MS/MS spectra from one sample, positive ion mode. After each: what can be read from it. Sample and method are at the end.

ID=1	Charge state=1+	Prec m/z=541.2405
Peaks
120.0809   100% "C8H10N+" / 132.0810   4% / 177.1024   40% "C10H13N2O+" / 189.1028   5% "C11H13N2O+" / 205.0976   15% "C11H13N2O2+" / 217.0976   9% "C12H13N2O2+" / 223.1081   18% "C11H15N2O3+" / 244.1083   3% /
262.1186   13% "C13H16N3O3+" / 274.1190   3% / 279.1494   11% "C18H19N2O+" / 280.1299   3% / 291.1458   6% "C14H19N4O3+" / 307.1445   5% "C19H19N2O2+" / 319.1400   11% "C15H19N4O4+" / 337.1515   5% "C15H21N4O5+" /
364.1661   5% "C21H22N3O3+ loss of C5H11N3O4" / 420.2029   3% / 421.1880   4% / 438.2141   13% "C23H28N5O4+ loss of C3H5NO3" / 466.2094   5% "C24H28N5O5+ loss of C2H5NO2" / 523.2313   3%
Likely formula C26H32N6O7 ([M+H]+, ion C26H33N6O7+). tR 4.6 min.

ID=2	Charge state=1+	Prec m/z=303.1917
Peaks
84.0446   10% "C4H6NO+" / 86.0966   14% "C5H12N+" / 93.0700   2% "C7H9+" / 95.0492   2% "C6H7O+" / 95.0856   2% "C7H11+" / 97.0649   7% "C6H9O+" / 99.0441   6% "C5H7O2+" / 102.0550   9% "C4H8NO2+" /
107.0856   2% "C8H11+ loss of C6H16N2O5" / 109.0649   6% "C7H9O+ loss of C7H18N2O4" / 123.0804   2% "C8H11O+ loss of C6H16N2O4" / 127.0753   2% "C7H11O2+ loss of C7H16N2O3" / 128.1435   2% "C8H18N+ loss of C6H9NO5" / 130.0500   8% "C5H8NO3+ loss of C9H19NO2" / 135.0806   2% "C9H11O+ loss of C5H16N2O4" / 140.1434   2% "C9H18N+ loss of C5H9NO5" /
143.1179   6% "C7H15N2O+ loss of C7H12O4" / 148.0606   9% "C5H10NO4+ loss of C9H17NO" / 163.1118   2% "C11H15O+ loss of C3H12N2O4" / 205.1220   2% "C13H17O2+ loss of CH10N2O3" / 285.1548   2% / 303.1922   100% "C14H27N2O5+ (precursor)"
The ion is C14H27N2O5+. tR 0.7 min.

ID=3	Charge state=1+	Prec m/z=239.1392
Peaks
84.0809   100% "C5H10N+ loss of C7H9NO3" / 89.0598   11% / 128.1434   3% / 133.0859   4% / 221.1037   4% / 239.1407   30% "C12H19N2O3+ (precursor)"
Likely formula C12H18N2O3 ([M+H]+, ion C12H19N2O3+). tR 0.7 min.

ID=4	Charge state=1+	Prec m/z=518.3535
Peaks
81.0701   2% / 87.0442   12% "C4H7O2+" / 89.0598   100% "C4H9O2+" / 99.0805   4% / 101.0598   6% "C5H9O2+" / 103.0390   5% "C4H7O3+" / 103.0754   12% "C5H11O2+" / 107.0705   2% /
109.0649   2% / 114.0917   2% / 117.0912   3% / 131.0702   4% / 133.0860   69% "C6H13O3+" / 143.1073   3% / 147.1017   10% "C7H15O3+" / 177.1124   15% "C8H17O4+" /
191.1278   5% "C9H19O4+" / 195.1227   2% / 235.1545   2% / 239.1478   2% / 327.2010   4% / 501.3358   3%
Likely formula C23H48O11 ([M+NH4]+, ion C23H52NO11+). tR 5.4 min.

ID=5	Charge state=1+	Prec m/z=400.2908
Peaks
87.0442   12% "C4H7O2+" / 89.0598   100% "C4H9O2+" / 99.0805   14% "C6H11O+" / 101.0598   13% "C5H9O2+" / 103.0754   48% "C5H11O2+" / 117.0546   34% "C5H9O3+" / 117.0910   48% "C6H13O2+" / 133.0860   65% "C6H13O3+" /
147.1016   30% "C7H15O3+" / 151.0965   15% "C6H15O4+" / 175.1331   17% "C9H19O3+" / 191.1278   15% "C9H19O4+" / 209.1381   12% "C9H21O5+ loss of C9H21NO3" / 301.1437   18% / 319.1542   23% / 337.1280   12% /
337.1655   14% / 347.1490   29% / 365.1222   14% / 365.1596   41% / 383.1759   16% / 383.2657   26%
Likely formula C18H38O8 ([M+NH4]+, ion C18H42NO8+). tR 5.4 min.
Ranked candidates for C18H38O8 [M+NH4]+: CC(CO)OCC(C)OCC(C)OCC(C)OCCOCCOCCO (in silico) (6%); OCCCOCCCOCCCOCCCOCCOCCOCCO (in silico) (4%); something else (90%)

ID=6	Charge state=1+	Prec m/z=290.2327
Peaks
93.0700   12% "C7H9+ loss of C8H23NO4" / 95.0493   6% "C6H7O+ loss of C9H25NO3" / 95.0856   9% "C7H11+ loss of C8H21NO4" / 97.0649   7% "C6H9O+ loss of C9H23NO3" / 105.0700   10% "C8H9+ loss of C7H23NO4" / 107.0856   12% "C8H11+ loss of C7H21NO4" / 109.0649   6% "C7H9O+ loss of C8H23NO3" / 109.1013   7% "C8H13+ loss of C7H19NO4" /
119.0856   18% "C9H11+ loss of C6H21NO4" / 121.1013   41% "C9H13+ loss of C6H19NO4" / 123.1169   6% "C9H15+ loss of C6H17NO4" / 133.1012   6% "C10H13+ loss of C5H19NO4" / 145.1013   6% "C11H13+ loss of C4H19NO4" / 154.1228   19% "C9H16NO+ loss of C6H16O3" / 161.1327   100% "C12H17+ loss of C3H15NO4" / 179.1432   26% "C12H19O+ loss of C3H13NO3" /
195.1018   11% / 201.1639   15% "C15H21+ loss of H11NO4" / 219.1746   22% "C15H23O+ loss of H9NO3" / 237.1125   18% / 255.1233   16% / 258.1705   11%
Likely formula C15H28O4 ([M+NH4]+, ion C15H32NO4+). tR 4.4 min.

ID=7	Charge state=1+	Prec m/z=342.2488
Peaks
87.0442   7% "C4H7O2+" / 89.0598   100% "C4H9O2+" / 101.0598   10% "C5H9O2+" / 103.0754   54% "C5H11O2+" / 114.0915   5% / 117.0910   15% "C6H13O2+" / 133.0860   37% "C6H13O3+" / 147.1016   40% "C7H15O3+ loss of C8H21NO4" /
151.0966   12% "C6H15O4+ loss of C9H21NO3" / 161.1174   9% "C8H17O3+ loss of C7H19NO4" / 191.1277   12% / 205.1436   7% / 209.1383   11% "C9H21O5+ loss of C6H15NO2" / 261.1126   7% / 267.1802   6% "C12H27O6+ loss of C3H9NO" / 279.1229   7% /
289.1073   6% / 289.1433   7% / 307.1179   14% / 307.1541   8% / 325.1283   12% / 325.2223   41% "C15H33O7+ loss of NH3"
Likely formula C15H32O7 ([M+NH4]+, ion C15H36NO7+). tR 4.6 min.

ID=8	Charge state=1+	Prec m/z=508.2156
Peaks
115.0505   16% "C4H7N2O2+" / 120.0809   100% "C8H10N+" / 127.0502   6% "C5H7N2O2+" / 133.0608   14% "C4H9N2O3+" / 172.0715   11% "C6H10N3O3+" / 177.1022   19% "C10H13N2O+" / 190.0829   8% / 205.0975   11% "C11H13N2O2+" /
217.0980   11% "C12H13N2O2+" / 229.0935   9% "C8H13N4O4+" / 247.1041   6% "C8H15N4O5+" / 262.1197   6% "C13H16N3O3+" / 274.1189   9% "C14H16N3O3+" / 291.1453   20% "C14H19N4O3+" / 319.1404   12% "C15H19N4O4+ loss of C6H11N3O4" / 331.1409   6% "C16H19N4O4+ loss of C5H11N3O4" /
348.1672   15% "C16H22N5O4+ loss of C5H8N2O4" / 376.1612   9% "C17H22N5O5+ loss of C4H8N2O3" / 405.1878   5% "C18H25N6O5+ loss of C3H5NO3" / 415.1722   7% "C19H23N6O5+ loss of C2H7NO3" / 490.2127   6% / 508.2158   12% "C21H30N7O8+ (precursor)"
Likely formula C21H29N7O8 ([M+H]+, ion C21H30N7O8+). Class: Polypeptides. tR 2.4 min.
Ranked candidates for C21H29N7O8 [M+H]+: NCC(=O)NCC(=O)NCC(=O)NC(Cc1ccccc1)C(=O)NCC(=O)NCC(=O)NCC(=O)O (in silico) (7%); NCC(=O)NCC(=O)NC(Cc1ccccc1)C(=O)NCC(=O)NCC(=O)NCC(=O)NCC(=O)O (in silico) (3%); something else (90%)

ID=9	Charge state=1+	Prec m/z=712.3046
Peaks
89.0598   22% "C4H9O2+" / 101.0600   8% "C5H9O2+" / 115.0500   6% "C4H7N2O2+" / 120.0809   100% "C8H10N+" / 133.0860   20% "C6H13O3+" / 172.0716   7% "C6H10N3O3+" / 177.1011   15% "C8H11N5+•" / 189.1012   10% /
205.0974   9% "C11H13N2O2+" / 217.0974   17% "C12H13N2O2+" / 223.1083   10% "C11H15N2O3+" / 229.0938   8% / 274.1187   16% "C14H16N3O3+" / 291.1449   9% / 319.1398   7% / 331.1400   14% /
348.1669   16% "C16H22N5O4+" / 376.1623   10% / 405.1869   6% "C17H29N2O9+" / 472.1936   11% / 619.2637   13% "C30H35N8O7+ loss of C2H7NO3" / 712.3036   12% "C32H42N9O10+ (precursor)"
Likely formula C32H41N9O10 ([M+H]+, ion C32H42N9O10+). tR 4.3 min.

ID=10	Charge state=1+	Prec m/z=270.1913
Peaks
87.0441   4% "C4H7O2+ loss of C7H21NO4" / 89.0598   100% "C4H9O2+ loss of C7H19NO4" / 103.0754   6% "C5H11O2+ loss of C6H17NO4" / 107.0704   4% / 114.0914   3% / 131.0705   1% / 133.0860   43% "C6H13O3+ loss of C5H15NO3" / 147.1017   6% "C7H15O3+ loss of C4H13NO3" /
151.0966   11% "C6H15O4+ loss of C5H13NO2" / 177.1123   13% "C8H17O4+ loss of C3H11NO2" / 191.1279   2% / 195.1229   21% "C8H19O5+ loss of C3H9NO" / 210.1491   1% / 235.0960   2% / 235.1532   2% / 252.1222   2% /
253.1044   1% / 253.1203   1% / 253.1648   43% "C11H25O6+ loss of NH3"
Likely formula C11H24O6 ([M+NH4]+, ion C11H28NO6+). tR 3.1 min.
Ranked candidates for C11H24O6 [M+NH4]+: CC(CO)OCCOCCOCCOCCO (in silico) (10%); CC(O)COCCOCCOCCOCCO (10%); 2,5,8,11,14-Pentaoxahexadecan-16-ol, COCCOCCOCCOCCOCCO (7%); something else (73%)

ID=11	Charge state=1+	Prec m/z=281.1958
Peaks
89.0598   100% "C4H9O2+ loss of C9H20O4" / 95.0491   7% "C6H7O+ loss of C7H22O5" / 99.0440   10% "C5H7O2+ loss of C8H22O4" / 101.0598   9% "C5H9O2+ loss of C8H20O4" / 103.0754   50% "C5H11O2+ loss of C8H18O4" / 107.0703   16% "C4H11O3+ loss of C9H18O3" / 109.0650   8% "C7H9O+ loss of C6H20O5" / 117.0911   24% "C6H13O2+ loss of C7H16O4" /
121.0647   7% "C8H9O+ loss of C5H20O5" / 133.1012   7% "C10H13+ loss of C3H16O6" / 147.1016   24% "C7H15O3+ loss of C6H14O3" / 149.0962   7% "C10H13O+ loss of C3H16O5" / 161.0963   11% / 165.1121   7% "C7H17O4+ loss of C6H12O2" / 175.1121   9% / 177.1275   9% "C12H17O+ loss of CH12O5" /
203.1063   11% / 217.1217   9% / 221.1160   8% / 245.1163   10% / 263.1296   12% / 281.1929   14% "C13H29O6+ (precursor)"
Likely formula C13H28O6 ([M+H]+, ion C13H29O6+). Class: Organooxygen compounds. tR 4.3 min.

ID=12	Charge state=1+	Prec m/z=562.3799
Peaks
81.0701   3% / 87.0442   13% "C4H7O2+" / 89.0598   100% "C4H9O2+" / 99.0805   6% "C6H11O+" / 101.0598   4% / 103.0391   11% "C4H7O3+" / 103.0755   8% "C5H11O2+" / 107.0704   3% /
117.0912   2% / 131.0705   4% "C6H11O3+" / 133.0860   73% "C6H13O3+" / 143.1069   4% / 147.1017   8% "C7H15O3+" / 175.0972   2% / 177.1123   18% "C8H17O4+" / 187.1325   2% /
191.1277   5% "C9H19O4+" / 195.1236   2% / 221.1380   2% / 231.1583   2% / 235.1539   2% / 239.1492   3%
Likely formula C25H52O12 ([M+NH4]+, ion C25H56NO12+). tR 5.5 min.
Ranked candidates for C25H52O12 [M+NH4]+: CC(C)OCCOCCOCCOCCOCCOCCOCCOCCOCCOCCOCCO (6%); CCOCCOCCOCCOCCOCCOCCOCCOCCOCCOCCOCCOC (5%); CC(COCCOCCOCCOCCOCCO)OCC(C)OCC(C)OCCOCCOCCO (in silico) (4%); something else (85%)

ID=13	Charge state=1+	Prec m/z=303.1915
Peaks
84.0446   10% "C4H6NO+" / 86.0966   34% "C5H12N+" / 93.0701   1% / 95.0493   2% "C6H7O+" / 97.0651   4% "C6H9O+" / 99.0442   2% "C5H7O2+" / 102.0550   9% "C4H8NO2+" / 109.0648   3% "C7H9O+ loss of C7H18N2O4" /
121.1014   1% "C9H13+ loss of C5H14N2O5" / 123.0805   1% / 127.0393   3% "C6H7O3+ loss of C8H20N2O2" / 127.0755   1% "C7H11O2+ loss of C7H16N2O3" / 130.0499   7% "C5H8NO3+ loss of C9H19NO2" / 143.1181   4% "C7H15N2O+ loss of C7H12O4" / 144.1385   1% / 148.0607   9% "C5H10NO4+ loss of C9H17NO" /
189.1237   3% "C8H17N2O3+ loss of C6H10O2" / 228.1353   2% / 244.1193   1% / 257.1868   1% / 285.1538   1% / 303.1929   100% "C14H27N2O5+ (precursor)"
The ion is C14H27N2O5+. Class: Carboxylic acids and derivatives. tR 1.6 min.

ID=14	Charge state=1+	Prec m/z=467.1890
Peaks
87.0555   4% "C3H7N2O+" / 115.0503   9% "C4H7N2O2+" / 127.0504   3% / 133.0612   3% / 136.0759   100% "C8H10NO+" / 148.0760   3% / 190.0829   5% "C6H12N3O4+" / 193.0977   12% "C10H13N2O2+" /
205.0975   3% / 221.0922   8% "C11H13N2O3+" / 229.0936   4% / 233.0925   4% "C12H13N2O3+" / 278.1143   5% "C13H16N3O4+ loss of C6H11N3O4" / 290.1138   4% / 307.1400   11% "C14H19N4O4+ loss of C5H8N2O4" / 335.1349   9% "C15H19N4O5+ loss of C4H8N2O3" /
364.1618   7% "C16H22N5O5+ loss of C3H5NO3" / 392.1578   5% / 432.0967   3% / 449.1176   4% / 449.1714   4% / 467.1863   6% "C19H27N6O8+ (precursor)"
Likely formula C19H26N6O8 ([M+H]+, ion C19H27N6O8+). tR 1.2 min.

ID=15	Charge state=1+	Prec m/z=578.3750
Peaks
87.0442   14% "C4H7O2+" / 89.0598   100% "C4H9O2+" / 101.0598   1% / 103.0752   2% / 107.0706   2% / 117.0911   1% / 127.0754   1% / 129.0912   1% /
131.0704   5% "C6H11O3+" / 133.0860   66% "C6H13O3+" / 147.1017   3% / 175.0968   3% / 177.1123   17% "C8H17O4+" / 191.1277   2% / 221.1382   3% / 239.1480   1% /
283.1750   2% / 327.2010   2% / 415.2530   1% / 561.3489   3%
Likely formula C25H52O13 ([M+NH4]+, ion C25H56NO13+). tR 4.8 min.
Ranked candidates for C25H52O13 [M+NH4]+: COCCOCCOCCOCCOCCOCCOCCOCCOCCOCCOCCOCCO (30%); CC(O)COCCOCCOCCOCCOCCOCCOCCOCCOCCOCCOCCO (13%); OCCCOCCOCCOCCOCCOCCOCCOCCOCCOCCOCCOCCO (in silico) (4%); something else (53%)

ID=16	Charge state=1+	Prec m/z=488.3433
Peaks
85.0652   3% / 87.0442   13% "C4H7O2+" / 89.0598   100% "C4H9O2+" / 99.0442   3% / 101.0598   12% "C5H9O2+" / 103.0754   36% "C5H11O2+" / 109.0648   3% / 117.0547   8% "C5H9O3+" /
117.0911   4% "C6H13O2+" / 123.0805   3% / 127.0753   3% / 131.0704   3% / 133.0860   52% "C6H13O3+" / 145.0860   3% / 147.1016   34% "C7H15O3+" / 161.1175   7% "C8H17O3+" /
177.1125   6% "C8H17O4+" / 191.1278   12% "C9H19O4+" / 205.1431   5% "C10H21O4+" / 435.1562   3% / 453.1719   3% / 471.3161   7% "C22H47O10+ loss of NH3"
Likely formula C22H46O10 ([M+NH4]+, ion C22H50NO10+). tR 5.6 min.

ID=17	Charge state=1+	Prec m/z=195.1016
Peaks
89.0598   7% / 91.0542   5% "C7H7+ loss of C4H8O3" / 93.0700   24% "C7H9+ loss of C4H6O3" / 95.0492   100% "C6H7O+ loss of C5H8O2" / 95.0856   8% "C7H11+ loss of C4H4O3" / 107.0856   18% "C8H11+ loss of C3H4O3" / 109.0649   15% "C7H9O+ loss of C4H6O2" / 111.0805   34% "C7H11O+ loss of C4H4O2" /
119.0856   9% "C9H11+ loss of C2H4O3" / 121.0649   6% "C8H9O+ loss of C3H6O2" / 121.1012   10% "C9H13+ loss of C2H2O3" / 131.0858   7% / 135.0806   25% "C9H11O+ loss of C2H4O2" / 135.1168   9% / 137.0598   21% "C8H9O2+ loss of C3H6O" / 137.0961   9% "C9H13O+ loss of C2H2O2" /
149.0963   22% "C10H13O+ loss of CH2O2" / 153.0912   43% "C9H13O2+ loss of C2H2O" / 159.1169   8% / 177.0911   28% "C11H13O2+ loss of H2O" / 177.1271   9% / 195.1017   26% "C11H15O3+ (precursor)"
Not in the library, but it fragments like a known compound (C=CCc1cc(OC)c(O)cc1C) offset by +15.9949 = +O. That gives C11H14O3 ([M+H]+). The link is tentative. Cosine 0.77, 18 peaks. tR 5.3 min.

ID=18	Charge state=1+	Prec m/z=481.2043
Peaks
87.0556   3% / 115.0503   10% "C4H7N2O2+" / 117.0659   3% / 120.0809   100% "C8H10N+" / 133.0609   7% "C4H9N2O3+" / 145.0610   5% "C5H9N2O3+" / 177.1026   10% "C10H13N2O+" / 190.0826   7% "C6H12N3O4+" /
205.0975   14% "C11H13N2O2+" / 207.1127   5% "C11H15N2O2+" / 246.1242   4% / 259.1040   3% / 262.1188   3% / 274.1189   11% "C14H16N3O3+" / 286.1177   3% / 303.1456   3% /
321.1552   3% / 331.1406   4% / 337.1513   8% "C15H21N4O5+ loss of C5H8N2O3" / 349.1506   6% "C16H21N4O5+ loss of C4H8N2O3" / 463.1966   3% / 481.2039   3% "C20H29N6O8+ (precursor)"
Likely formula C20H28N6O8 ([M+H]+, ion C20H29N6O8+). Class: Polypeptides. tR 2.3 min.

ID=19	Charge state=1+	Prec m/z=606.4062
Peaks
81.0701   5% "C6H9+" / 87.0442   15% "C4H7O2+" / 89.0598   100% "C4H9O2+" / 99.0806   10% "C6H11O+" / 101.0597   4% / 103.0391   22% "C4H7O3+" / 103.0754   6% "C5H11O2+" / 107.0703   2% /
131.0705   5% "C6H11O3+" / 133.0860   75% "C6H13O3+" / 143.1067   6% "C8H15O2+" / 147.0652   3% / 147.1016   6% "C7H15O3+" / 151.0964   2% / 175.0966   2% / 177.1122   17% "C8H17O4+" /
187.1330   4% / 191.1279   3% / 195.1227   2% / 231.1590   4% "C12H23O4+" / 239.1491   3% / 589.3405   4%
Likely formula C27H56O13 ([M+NH4]+, ion C27H60NO13+). tR 5.7 min.

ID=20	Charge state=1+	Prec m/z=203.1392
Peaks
79.0545   1% "C6H7+ loss of C3H12N2O3" / 81.0701   9% "C6H9+ loss of C3H10N2O3" / 83.0493   1% "C5H7O+ loss of C4H12N2O2" / 88.0393   1% "C3H6NO2+ loss of C6H13NO" / 95.0493   1% "C6H7O+ loss of C3H12N2O2" / 95.0856   7% "C7H11+ loss of C2H8N2O3" / 97.0648   2% "C6H9O+ loss of C3H10N2O2" / 98.0601   1% "C5H8NO+ loss of C4H11NO2" /
99.0441   8% "C5H7O2+ loss of C4H12N2O" / 99.0805   8% "C6H11O+ loss of C3H8N2O2" / 111.0442   1% "C6H7O2+ loss of C3H12N2O" / 111.0805   2% "C7H11O+ loss of C2H8N2O2" / 116.0707   4% "C5H10NO2+ loss of C4H9NO" / 123.0443   1% / 123.0805   7% "C8H11O+ loss of CH8N2O2" / 127.0321   1% /
141.0547   1% / 141.0911   11% "C8H13O2+ loss of CH6N2O" / 144.0654   1% "C6H10NO3+ loss of C3H9N" / 157.1337   9% "C8H17N2O+ loss of CH2O2" / 158.0813   1% "C7H12NO3+ loss of C2H7N" / 203.1391   100% "C9H19N2O3+ (precursor)"
The ion is C9H19N2O3+. tR 0.9 min.

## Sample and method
Source given for the study: environmental samples
MS platform: Q Exactive
Study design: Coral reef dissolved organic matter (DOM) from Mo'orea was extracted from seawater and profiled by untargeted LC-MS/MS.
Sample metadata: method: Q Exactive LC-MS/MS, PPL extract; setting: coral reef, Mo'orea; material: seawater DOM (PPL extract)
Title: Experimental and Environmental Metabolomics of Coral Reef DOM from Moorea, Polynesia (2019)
